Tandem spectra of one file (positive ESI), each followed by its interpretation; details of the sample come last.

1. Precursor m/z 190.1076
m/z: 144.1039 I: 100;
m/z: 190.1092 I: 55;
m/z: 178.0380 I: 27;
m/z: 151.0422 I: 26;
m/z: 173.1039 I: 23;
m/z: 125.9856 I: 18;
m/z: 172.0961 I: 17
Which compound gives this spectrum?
Ion formula C8H16NO4+; adduct and structure open. Class: Carboxylic acids and derivatives. Confidence 1.00. Elutes at 2.0 min.
Peak formulas, by exact mass: 190.1092 precursor; 172.0961 C8H14NO3+ (loss of H2O); 144.1039 C7H14NO2+ (loss of CH2O2)

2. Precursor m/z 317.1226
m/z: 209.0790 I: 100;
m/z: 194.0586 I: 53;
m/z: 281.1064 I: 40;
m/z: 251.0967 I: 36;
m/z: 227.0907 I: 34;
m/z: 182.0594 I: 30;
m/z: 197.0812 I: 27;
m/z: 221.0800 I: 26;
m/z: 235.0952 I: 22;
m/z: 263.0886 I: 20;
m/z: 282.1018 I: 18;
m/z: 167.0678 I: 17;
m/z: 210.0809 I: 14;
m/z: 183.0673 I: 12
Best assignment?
C14H21O8+; most likely C14H20O8 as [M+H]+. No structure assigned. Confidence 0.93. Elutes at 2.3 min.
Peak formulas, by exact mass: 263.0886 C14H15O5+ (loss of 3 H2O); 235.0952 C13H15O4+ (loss of CH6O4); 227.0907 C11H15O5+ (loss of C3H6O3); 221.0800 C12H13O4+ (loss of C2H8O4); 209.0790 C11H13O4+; 197.0812 C10H13O4+; 183.0673 C9H11O4+

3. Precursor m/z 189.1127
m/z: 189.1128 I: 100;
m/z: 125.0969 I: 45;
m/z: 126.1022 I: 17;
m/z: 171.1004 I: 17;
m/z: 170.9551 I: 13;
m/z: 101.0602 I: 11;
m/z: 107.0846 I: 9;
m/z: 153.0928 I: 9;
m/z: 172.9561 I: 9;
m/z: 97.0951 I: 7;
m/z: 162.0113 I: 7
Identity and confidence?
C9H17O4+; most likely C9H16O4 as [M+H]+. No structure assigned. Confidence 0.86. Elutes at 3.1 min.
Peak formulas, by exact mass: 189.1128 precursor; 171.1004 C9H15O3+ (loss of H2O); 153.0928 C9H13O2+ (loss of 2 H2O); 125.0969 C8H13O+ (loss of CH2O2 + H2O); 107.0846 C8H11+ (loss of CH6O4); 101.0602 C5H9O2+ (loss of C4H8O2)
Ranked candidates for C9H16O4 [M+H]+: 0.12 3,4-dimethylheptanedioic acid, CC(CCC(=O)O)C(C)CC(=O)O; 0.05 9,10-dimethyl-1,2,4,5-tetraoxaspiro[5.5]undecane, CC1CCC2(CC1C)OOCOO2; 0.05 5-(1,2-dihydroxyethyl)-3-propan-2-yloxolan-2-one, CC(C)C1CC(C(O)CO)OC1=O; 0.03 2-propan-2-ylhexanedioic acid, CC(C)C(CCCC(=O)O)C(=O)O; 0.75 other

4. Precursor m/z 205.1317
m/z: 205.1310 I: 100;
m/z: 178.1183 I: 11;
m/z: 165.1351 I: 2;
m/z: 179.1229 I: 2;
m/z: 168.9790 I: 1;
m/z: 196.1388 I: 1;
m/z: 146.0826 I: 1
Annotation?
Ion formula C10H18N2NaO+; adduct and structure open. Confidence 0.94. Elutes at 3.2 min.
Peak formulas, by exact mass: 205.1310 precursor; 178.1183 C9H17NNaO+ (loss of HCN)

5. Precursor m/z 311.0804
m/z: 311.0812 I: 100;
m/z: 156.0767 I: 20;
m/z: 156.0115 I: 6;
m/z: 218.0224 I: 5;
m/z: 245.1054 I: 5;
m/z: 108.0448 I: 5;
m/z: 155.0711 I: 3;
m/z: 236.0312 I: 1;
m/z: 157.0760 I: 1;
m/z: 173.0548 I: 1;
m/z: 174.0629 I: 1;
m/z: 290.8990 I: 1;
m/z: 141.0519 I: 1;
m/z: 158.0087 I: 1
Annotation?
Ion formula C12H15N4O4S+; adduct and structure open. Class: Benzene and substituted derivatives. Confidence 1.00. Elutes at 3.4 min.
Peak formulas, by exact mass: 311.0812 precursor; 245.1054 C12H13N4O2+ (loss of H2O2S); 173.0548 C6H9N2O4+; 157.0760 C10H9N2+; 156.0767 C6H10N3O2+; 156.0115 C6H6NO2S+; 155.0711 C8H11O3+; 108.0448 C6H6NO+

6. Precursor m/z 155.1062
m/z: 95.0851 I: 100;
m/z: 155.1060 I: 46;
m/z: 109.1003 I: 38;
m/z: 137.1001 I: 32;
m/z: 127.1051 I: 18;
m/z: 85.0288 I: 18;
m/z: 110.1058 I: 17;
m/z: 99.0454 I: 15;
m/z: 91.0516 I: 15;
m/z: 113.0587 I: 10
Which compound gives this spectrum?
C9H15O2+; most likely C9H14O2 as [M+H]+. No structure assigned. Class: Lactones. Confidence 0.93. Elutes at 3.6 min.
Peak formulas, by exact mass: 155.1060 precursor; 113.0587 C6H9O2+ (loss of C3H6); 109.1003 C8H13+ (loss of CH2O2); 99.0454 C5H7O2+ (loss of C4H8); 95.0851 C7H11+ (loss of C2H4O2); 85.0288 C4H5O2+ (loss of C5H10)
Ranked candidates for C9H14O2 [M+H]+: 0.15 5-pent-1-enyloxolan-2-one, CCCC=CC1CCC(=O)O1; 0.03 5-(3-methylbut-1-enyl)oxolan-2-one, CC(C)C=CC1CCC(=O)O1; 0.82 other

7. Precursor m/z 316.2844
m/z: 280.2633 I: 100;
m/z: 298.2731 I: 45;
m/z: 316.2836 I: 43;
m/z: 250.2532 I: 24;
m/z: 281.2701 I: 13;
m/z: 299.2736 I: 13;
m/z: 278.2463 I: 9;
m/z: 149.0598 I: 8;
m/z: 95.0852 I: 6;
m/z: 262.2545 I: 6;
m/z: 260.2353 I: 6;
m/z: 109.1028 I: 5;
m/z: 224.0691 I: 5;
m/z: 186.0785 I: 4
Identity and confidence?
Best ion formula, uncertain: C18H38NO3+. Confidence 0.76. Elutes at 4.8 min.
Peak formulas, by exact mass: 316.2836 precursor; 298.2731 C18H36NO2+ (loss of H2O); 280.2633 C18H34NO+ (loss of 2 H2O); 262.2545 C18H32N+ (loss of 3 H2O); 250.2532 C17H32N+ (loss of CH6O3); 109.1028 C8H13+; 95.0852 C7H11+

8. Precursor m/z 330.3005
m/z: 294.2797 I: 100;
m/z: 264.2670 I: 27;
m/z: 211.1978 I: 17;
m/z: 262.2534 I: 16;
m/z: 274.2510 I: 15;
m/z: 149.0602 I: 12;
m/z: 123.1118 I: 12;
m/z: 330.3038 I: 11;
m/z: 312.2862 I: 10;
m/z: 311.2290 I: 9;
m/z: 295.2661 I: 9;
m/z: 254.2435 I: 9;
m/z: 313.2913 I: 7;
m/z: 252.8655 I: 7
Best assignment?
Ion formula C19H40NO3+; adduct and structure open. Confidence 0.91. Elutes at 5.1 min.
Peak formulas, by exact mass: 330.3038 precursor; 295.2661 C19H35O2+ (loss of H2O + NH3); 294.2797 C19H36NO+ (loss of 2 H2O); 264.2670 C18H34N+ (loss of CH6O3); 262.2534 C18H32N+ (loss of CH8O3)

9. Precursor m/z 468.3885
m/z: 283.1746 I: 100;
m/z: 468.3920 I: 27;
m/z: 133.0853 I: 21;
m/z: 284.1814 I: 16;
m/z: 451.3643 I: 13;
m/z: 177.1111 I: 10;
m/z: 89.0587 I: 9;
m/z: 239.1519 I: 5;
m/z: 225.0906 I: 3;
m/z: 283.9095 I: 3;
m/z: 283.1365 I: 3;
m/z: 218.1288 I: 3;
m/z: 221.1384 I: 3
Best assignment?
C24H54NO7+; most likely C24H50O7 as [M+NH4]+. No structure assigned. Class: Organooxygen compounds. Confidence 0.90. Elutes at 6.6 min.
Peak formulas, by exact mass: 468.3920 precursor; 451.3643 C24H51O7+ (loss of NH3); 283.1746 C12H27O7+
Ranked candidates for C24H50O7 [M+NH4]+: 0.35 Hexaethylene glycol monododecyl ether, CCCCCCCCCCCCOCCOCCOCCOCCOCCOCCO; 0.08 CCCCCCCCCCC(C)OCCOCCOCCOCCOCCOCCO (in silico); 0.57 other

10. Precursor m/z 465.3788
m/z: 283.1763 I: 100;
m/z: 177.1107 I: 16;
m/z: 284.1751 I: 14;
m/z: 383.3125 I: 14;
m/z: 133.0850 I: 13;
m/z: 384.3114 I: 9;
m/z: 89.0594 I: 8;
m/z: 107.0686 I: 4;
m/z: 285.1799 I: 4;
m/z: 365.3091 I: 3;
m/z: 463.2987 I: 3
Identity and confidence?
C25H53O7+; most likely C25H52O7 as [M+H]+. No structure assigned. Class: Organooxygen compounds. Confidence 0.94. Elutes at 6.9 min.
Peak formulas, by exact mass: 383.3125 C23H43O4+ (loss of C2H10O3); 283.1763 C12H27O7+
Ranked candidates for C25H52O7 [M+H]+: 0.08 CCCCCCCCCCCCCOCCOCCOCCOCCOCCOCCO; 0.04 CCCCCCCCC(CCCC)OCCOCCOCCOCCOCCOCCO; 0.04 CCCCCCCC(CCCCC)OCCOCCOCCOCCOCCOCCO; 0.03 CCCCCCCCCCCC(C)OCCOCCOCCOCCOCCOCCO (in silico); 0.81 other

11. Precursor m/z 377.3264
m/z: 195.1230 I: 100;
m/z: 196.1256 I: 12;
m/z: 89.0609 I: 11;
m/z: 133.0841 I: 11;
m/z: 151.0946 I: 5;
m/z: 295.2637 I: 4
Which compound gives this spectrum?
Ion formula C21H45O5+; adduct and structure open. Another ion of the same compound would help confirm this. Confidence 0.95. Elutes at 6.9 min.
Peak formulas, by exact mass: 195.1230 C8H19O5+

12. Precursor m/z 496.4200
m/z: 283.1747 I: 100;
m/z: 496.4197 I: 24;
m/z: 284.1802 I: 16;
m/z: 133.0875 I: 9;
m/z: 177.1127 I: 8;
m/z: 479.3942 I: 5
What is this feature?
C26H58NO7+; most likely C26H54O7 as [M+NH4]+. No structure assigned. Confidence 0.97. Elutes at 7.2 min.
Peak formulas, by exact mass: 496.4197 precursor; 479.3942 C26H55O7+ (loss of NH3); 283.1747 C12H27O7+
Ranked candidates for C26H54O7 [M+NH4]+: 0.28 3,6,9,12,15,18-Hexaoxadotriacontan-1-ol, CCCCCCCCCCCCCCOCCOCCOCCOCCOCCOCCO; 0.05 CCCCCCCCCCCCC(C)OCCOCCOCCOCCOCCOCCO (in silico); 0.67 other

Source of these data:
Species: Homo sapiens
Instrument: maXis
Method: C18 reverse phase, ESI positive, maXis
Clinical group: healthy
Extract: ethanol-water 1:1
Material: facial skin swab
Title: Shiseido skin samples
